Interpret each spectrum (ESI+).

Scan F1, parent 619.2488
strong (>30%): 422.158 [C24H24NO6+ loss of C6H15NO6] 439.185 [C24H27N2O6+ loss of C6H12O6]
medium (5-30%): 72.081 [C4H10N+] 85.029 [C4H5O2+] 127.039 [C6H7O3+] 201.054 [C12H9O3+] 298.108 [C17H16NO4+] 323.089 457.197 [C24H29N2O7+ loss of C6H10O5] 481.196 [C26H29N2O7+ loss of C4H10O5] 517.197 [C29H29N2O7+ loss of CH10O5] 601.239 [C30H37N2O11+ loss of H2O] 619.249 [C30H39N2O12+ (precursor)]
weak (<5%): 145.050 256.060 315.137 394.166 547.206
Which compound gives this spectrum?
Likely formula C30H38N2O12 ([M+H]+, ion C30H39N2O12+). tR 191 s.

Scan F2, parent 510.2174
strong (>30%): 85.029 [C4H5O2+] 151.075 [C9H11O2+] 185.081 [C9H13O4+]
medium (5-30%): 82.867 97.029 [C5H5O2+] 121.029 [C7H5O2+] 127.039 [C6H7O3+] 129.054 [C6H9O3+] 145.049 [C6H9O4+] 163.060 [C6H11O5+] 169.049 [C8H9O4+] 169.085 [C9H13O3+] 277.107 [C15H17O5+] 368.957
weak (<5%): 62.973
What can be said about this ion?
Likely formula C21H32O13 ([M+NH4]+, ion C21H36NO13+). tR 191 s.

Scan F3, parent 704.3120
strong (>30%): 133.065 [C9H9O+] 137.060 [C8H9O2+] 163.075 [C10H11O2+] 295.132 [C19H19O3+] 327.158 [C20H23O4+]
medium (5-30%): 52.059 82.872 151.075 [C9H11O2+] 157.991 189.091 [C12H13O2+] 203.107 [C13H15O2+] 345.168 351.153 510.161 543.104 576.696 631.493
Annotation?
Likely formula C32H46O16 ([M+NH4]+, ion C32H50NO16+). tR 195 s.
Structure candidates for C32H46O16 [M+NH4]+, most likely first: Secoisolariciresinol diglucoside, COc1cc(CC(COC2OC(CO)C(O)C(O)C2O)C(COC2OC(CO)C(O)C(O)C2O)Cc2ccc(O)c(OC)c2)ccc1O: 30%; COc1cc(CC(C)(OC2OC(CO)C(O)C(O)C2O)C(C)(Cc2ccc(O)c(OC)c2)OC2OC(CO)C(O)C(O)C2O)ccc1O: 5%; other: 65%

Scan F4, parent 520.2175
strong (>30%): 281.080 [C17H13O4+] 298.083 [C17H14O5+•] 520.217 [C26H34NO10+ (precursor)]
medium (5-30%): 58.066 [C3H8N+] 295.096 [C18H15O4+] 313.106 [C18H17O5+] 475.159 [C24H27O10+ loss of C2H7N]
weak (<5%): 85.029 [C4H5O2+] 127.039 253.086 311.091 [C18H15O5+] 315.123 322.082 323.091 340.093 358.164 [C20H24NO5+ loss of C6H10O5]
Annotation?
Ion formula C26H34NO10+; adduct and structure open. tR 196 s.

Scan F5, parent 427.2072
strong (>30%): 177.054 343.165 [C19H23N2O4+ loss of CH8O4]
medium (5-30%): 167.118 [C9H15N2O+] 246.112 [C14H16NO3+ loss of C6H15NO5] 248.127 [C14H18NO3+ loss of C6H13NO5] 265.154 [C14H21N2O3+ loss of C6H10O5] 373.175 [C20H25N2O5+ loss of 3 H2O] 391.185 [C20H27N2O6+ loss of 2 H2O] 409.196 [C20H29N2O7+ loss of H2O] 427.204 [C20H31N2O8+ (precursor)]
weak (<5%): 145.028 150.091 197.128 215.139
What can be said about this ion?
Likely formula C20H30N2O8 ([M+H]+, ion C20H31N2O8+). tR 197 s.
Structure candidates for C20H30N2O8 [M+H]+, most likely first: COc1cc(C=CC(=O)NCCCCNCC(=O)C(O)C(O)C(O)CO)ccc1O (in silico): 22%; other: 78%

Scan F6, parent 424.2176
strong (>30%): 209.117 [C12H17O3+] 227.127 [C12H19O4+ loss of C6H15NO6] 245.138 [C12H21O5+ loss of C6H13NO5]
medium (5-30%): 127.039 [C6H7O3+] 149.096 [C10H13O+] 191.106 [C12H15O2+]
weak (<5%): 85.029 85.066 107.086 129.069 129.091 131.085 139.038 145.101 173.095 177.054 180.061 181.122
Best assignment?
Ion formula C18H34NO10+; adduct and structure open. tR 200 s.

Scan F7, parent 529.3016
strong (>30%): 177.054 265.154 [C14H21N2O3+]
medium (5-30%): 89.108 [C4H13N2+] 248.127 [C14H18NO3+]
weak (<5%): 72.081
Identity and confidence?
Ion formula C28H41N4O6+; adduct and structure open. tR 202 s.

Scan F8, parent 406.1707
strong (>30%): 167.070 [C9H11O3+] 209.081 [C11H13O4+ loss of C6H15NO6] 227.091 [C11H15O5+ loss of C6H13NO5]
medium (5-30%): 85.029 [C4H5O2+] 107.049 [C7H7O+] 177.054
weak (<5%): 97.029 145.049 149.059 [C9H9O2+] 155.070 175.148 191.070
What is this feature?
Likely formula C17H24O10 ([M+NH4]+, ion C17H28NO10+). tR 206 s.
Structure candidates for C17H24O10 [M+NH4]+, most likely first: COc1cc(CCC(=O)O)cc(OC)c1OC1OC(CO)C(O)C(O)C1O (in silico): 16%; COc1cc(CCC(=O)OC2OC(CO)C(O)C(O)C2O)cc(OC)c1O (in silico): 3%; other: 81%

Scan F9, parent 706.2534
strong (>30%): 121.028 [C7H5O2+] 283.081 [C13H15O7+]
medium (5-30%): 139.039 [C7H7O3+] 265.070 [C13H13O6+] 445.132 [C19H25O12+]
weak (<5%): 97.029 127.039 145.049 167.070 197.081
Best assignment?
Likely formula C30H40O18 ([M+NH4]+, ion C30H44NO18+). tR 206 s.

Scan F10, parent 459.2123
strong (>30%): 259.096 [C15H15O4+] 318.133 [C17H20NO5+ loss of C7H11NO2] 335.159 [C17H23N2O5+ loss of C7H8O2] 459.212 [C24H31N2O7+ (precursor)]
medium (5-30%): 72.081 [C4H10N+] 166.086 [C9H12NO2+] 184.096 [C9H14NO3+] 194.081 [C10H12NO3+] 207.064 [C11H11O4+] 211.108 [C10H15N2O3+] 264.087 [C13H14NO5+ loss of C11H17NO2] 288.123 [C16H18NO4+ loss of C8H13NO3] 317.151
weak (<5%): 160.076 [C10H10NO+] 175.075 189.091 [C12H13O2+] 193.098 219.065 [C12H11O4+]
Best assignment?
Likely formula C24H30N2O7 ([M+H]+, ion C24H31N2O7+). tR 209 s.

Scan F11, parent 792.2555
strong (>30%): 97.029 [C5H5O2+] 181.049 [C9H9O4+] 211.060 [C10H11O5+] 277.070 [C14H13O6+] 295.080 [C14H15O7+]
medium (5-30%): 207.065 [C11H11O4+] 221.079 233.081 [C13H13O4+] 249.076 [C13H13O5+] 313.090
weak (<5%): 342.080 360.714 365.300 369.118 [C17H21O9+] 458.673 745.630
What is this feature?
Likely formula C33H42O21 ([M+NH4]+, ion C33H46NO21+). tR 212 s.

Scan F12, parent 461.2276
strong (>30%): 72.081 [C4H10N+] 115.087 [C5H11N2O+] 137.060 [C8H9O2+] 177.054 426.190 [C24H28NO6+ loss of H2O + NH3] 443.216 [C24H31N2O6+ loss of H2O]
medium (5-30%): 89.108 [C4H13N2+] 98.060 [C5H8NO+] 145.028 [C9H5O2+] 175.075 [C11H11O2+] 187.075 [C12H11O2+] 259.095 274.143 [C16H20NO3+ loss of C8H13NO4] 309.112 311.128 [C19H19O4+ loss of C5H14N2O3] 355.117 413.209 425.205
Identity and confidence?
Likely formula C24H32N2O7 ([M+H]+, ion C24H33N2O7+). tR 216 s.

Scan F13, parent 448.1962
strong (>30%): 269.116 [C17H17O3+ loss of C6H13NO5] 286.143 [C17H20NO3+ loss of C6H10O5] 448.196 [C23H30NO8+ (precursor)]
medium (5-30%): 107.049 [C7H7O+]
weak (<5%): 85.029 137.059 [C8H9O2+] 143.049 [C10H7O+] 145.065 175.074 178.086 237.090
Annotation?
Ion formula C23H30NO8+; adduct and structure open. tR 218 s.

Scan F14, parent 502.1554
strong (>30%): 178.049 [C9H8NO3+]
medium (5-30%): 340.102 [C15H18NO8+ loss of C6H10O5] 502.159 [C21H28NO13+ (precursor)]
weak (<5%): 85.029 145.049
What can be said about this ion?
Ion formula C21H28NO13+; adduct and structure open. tR 220 s.

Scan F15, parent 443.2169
strong (>30%): 72.081 [C4H10N+] 89.108 [C4H13N2+] 137.059 [C8H9O2+] 355.117 [C20H19O6+ loss of C4H12N2]
medium (5-30%): 231.065 [C13H11O4+] 337.106 426.190 [C24H28NO6+ loss of NH3] 443.219 [C24H31N2O6+ (precursor)]
weak (<5%): 109.065 305.081 325.106
Identity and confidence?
Ion formula C24H31N2O6+; adduct and structure open. tR 220 s.

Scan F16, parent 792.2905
strong (>30%): 97.029 [C5H5O2+] 181.049 [C9H9O4+] 207.065 [C11H11O4+] 211.060 [C10H11O5+] 277.069 [C14H13O6+] 295.081 [C14H15O7+]
medium (5-30%): 107.050 [C7H7O+] 127.040 [C6H7O3+] 221.080 [C12H13O4+] 223.158 223.844 231.122 [C11H19O5+] 248.811 249.075 [C13H13O5+] 313.091 [C14H17O8+] 351.109 369.118 [C17H21O9+] 745.706
What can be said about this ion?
Likely formula C34H46O20 ([M+NH4]+, ion C34H50NO20+). tR 226 s.

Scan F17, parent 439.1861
strong (>30%): 72.081 [C4H10N+] 201.054 [C12H9O3+] 323.091 [C19H15O5+ loss of C5H12N2O] 422.159 [C24H24NO6+ loss of NH3] 439.186 [C24H27N2O6+ (precursor)]
medium (5-30%): 256.060 [C14H10NO4+ loss of C10H17NO2] 291.064 [C18H11O4+ loss of C6H16N2O2] 297.111 [C18H17O4+ loss of C6H10N2O2] 298.107 [C17H16NO4+ loss of C7H11NO2] 315.133 [C17H19N2O4+ loss of C7H8O2] 394.164 [C23H24NO5+ loss of CH3NO]
weak (<5%): 98.060 175.075 244.059 265.085 299.127 352.117
Identity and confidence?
Tentative composition C24H27N2O6+. tR 229 s.

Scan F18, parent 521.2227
strong (>30%): 223.096 [C12H15O4+]
medium (5-30%): 121.028 [C7H5O2+] 207.065 [C11H11O4+] 367.138 385.148 [C18H25O9+ loss of C5H12O4]
weak (<5%): 177.055 205.086
Which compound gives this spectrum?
Tentative composition C23H37O13+. This ion alone may not settle the call. tR 230 s.

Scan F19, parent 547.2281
strong (>30%): 177.054 265.154 [C14H21N2O3+]
medium (5-30%): 121.028 [C7H5O2+] 139.039 [C7H7O3+] 248.127 [C14H18NO3+] 265.070 [C13H13O6+] 283.081 [C13H15O7+] 547.223 [C27H35N2O10+ (precursor)]
weak (<5%): 89.108 115.086 145.028
Identity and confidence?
Ion formula C27H35N2O10+; adduct and structure open. tR 235 s.

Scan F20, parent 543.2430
strong (>30%): 139.039 [C7H7O3+] 149.096 [C10H13O+] 207.138 [C13H19O2+] 543.242 [C26H39O12+ (precursor)]
medium (5-30%): 83.049 [C5H7O+] 85.029 [C4H5O2+] 95.086 [C7H11+] 97.029 [C5H5O2+] 121.029 [C7H5O2+] 123.080 [C8H11O+] 127.039 [C6H7O3+] 137.060 [C8H9O2+] 145.049 [C6H9O4+] 157.049 [C7H9O4+] 161.132 [C12H17+] 189.127 [C13H17O+] 301.091 [C13H17O8+] 319.101 [C13H19O9+]
What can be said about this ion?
Ion formula C26H39O12+; adduct and structure open. tR 238 s.

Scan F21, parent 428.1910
strong (>30%): 177.054 266.138 [C14H20NO4+ loss of C6H10O5]
medium (5-30%): 72.081 [C4H10N+]
Identity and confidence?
Ion formula C20H30NO9+; adduct and structure open. tR 239 s.

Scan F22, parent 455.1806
strong (>30%): 201.054 [C12H9O3+] 408.143 [C23H22NO6+ loss of CH5NO] 455.180 [C24H27N2O7+ (precursor)]
medium (5-30%): 70.066 [C4H8N+] 284.091 [C16H14NO4+ loss of C8H13NO3] 323.091 [C19H15O5+ loss of C5H12N2O2] 380.149 [C22H22NO5+ loss of C2H5NO2] 437.171 [C24H25N2O6+ loss of H2O] 438.154 [C24H24NO7+ loss of NH3]
weak (<5%): 244.060 [C13H10NO4+] 295.107 [C17H15N2O3+ loss of C7H12O4] 296.091 [C17H14NO4+ loss of C7H13NO3] 297.111 314.101 331.129 419.159 420.143 [C24H22NO6+ loss of H2O + NH3]
Best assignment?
Ion formula C24H27N2O7+; adduct and structure open. tR 242 s.

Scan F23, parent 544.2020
strong (>30%): 121.028 [C7H5O2+]
medium (5-30%): 97.029 [C5H5O2+] 127.039 [C6H7O3+] 139.039 [C7H7O3+] 167.070 [C9H11O3+] 265.070 [C13H13O6+] 283.080 [C13H15O7+]
weak (<5%): 109.028 145.049 177.055 209.080
Best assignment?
Likely formula C24H30O13 ([M+NH4]+, ion C24H34NO13+). tR 244 s.

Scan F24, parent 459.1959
strong (>30%): 71.050 [C4H7O+] 85.029 [C4H5O2+] 129.054 [C6H9O3+]
medium (5-30%): 83.050 [C5H7O+] 111.044 [C6H7O2+] 127.039 [C6H7O3+] 145.050 [C6H9O4+] 147.065 [C6H11O4+] 164.092 [C6H14NO4+] 191.070 [C11H11O3+] 192.078 [C11H12O3+•] 280.117 [C14H18NO5+ loss of C6H13NO5] 353.102 371.112
weak (<5%): 75.045 [C3H7O2+] 97.029 [C5H5O2+] 177.055 265.155
Annotation?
Likely formula C20H27NO10 ([M+NH4]+, ion C20H31N2O10+). tR 245 s.
Structure candidates for C20H27NO10 [M+NH4]+, most likely first: CC1OC(OC2C(OC(C#N)c3ccccc3)OC(CO)C(O)C2O)C(O)C(O)C1O (in silico): 9%; Mandelonitrile rutinoside, CC1OC(OCC2OC(OC(C#N)c3ccccc3)C(O)C(O)C2O)C(O)C(O)C1O: 8%; CC1OC(OCC2OC(Oc3ccc(CC#N)cc3)C(O)C(O)C2O)C(O)C(O)C1O (in silico): 4%; other: 79%

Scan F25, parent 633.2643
strong (>30%): 177.054 207.065 [C11H11O4+] 265.154 [C14H21N2O3+]
medium (5-30%): 175.038 [C10H7O3+] 248.128 [C14H18NO3+] 351.106 [C17H19O8+] 369.117 [C17H21O9+] 633.260 [C31H41N2O12+ (precursor)]
weak (<5%): 72.081 89.108 [C4H13N2+] 115.086 145.028
Identity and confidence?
Likely formula C31H40N2O12 ([M+H]+, ion C31H41N2O12+). tR 248 s.

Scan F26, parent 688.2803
strong (>30%): 107.049 [C7H7O+] 223.096 [C12H15O4+]
medium (5-30%): 121.028 [C7H5O2+] 367.138 [C18H23O8+] 385.149 [C18H25O9+]
weak (<5%): 205.086 [C12H13O3+]
Which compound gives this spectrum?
Likely formula C31H42O16 ([M+NH4]+, ion C31H46NO16+). tR 248 s.

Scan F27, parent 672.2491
strong (>30%): 207.065 [C11H11O4+]
medium (5-30%): 107.049 [C7H7O+] 351.108 [C17H19O8+] 369.119 [C17H21O9+]
weak (<5%): 175.039 [C10H7O3+] 223.097 460.061
Annotation?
Likely formula C30H38O16 ([M+NH4]+, ion C30H42NO16+). tR 251 s.

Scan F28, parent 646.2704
strong (>30%): 223.096 [C12H15O4+]
medium (5-30%): 121.028 [C7H5O2+] 167.070 [C9H11O3+] 205.086 [C12H13O3+] 367.138 [C18H23O8+] 385.148 [C18H25O9+]
weak (<5%): 161.096 177.054 605.217
Identity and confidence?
Likely formula C29H40O15 ([M+NH4]+, ion C29H44NO15+). tR 252 s.

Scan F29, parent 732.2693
strong (>30%): 97.029 [C5H5O2+]
medium (5-30%): 121.028 [C7H5O2+] 217.049 [C12H9O4+] 235.060 [C12H11O5+] 253.070 [C12H13O6+]
Annotation?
Likely formula C32H42O18 ([M+NH4]+, ion C32H46NO18+). tR 257 s.

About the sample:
Sample origin: Nandina domestica
Acquired on: Orbitrap Fusion
Material: stem
Setting: botanical garden, adult live plants
Title: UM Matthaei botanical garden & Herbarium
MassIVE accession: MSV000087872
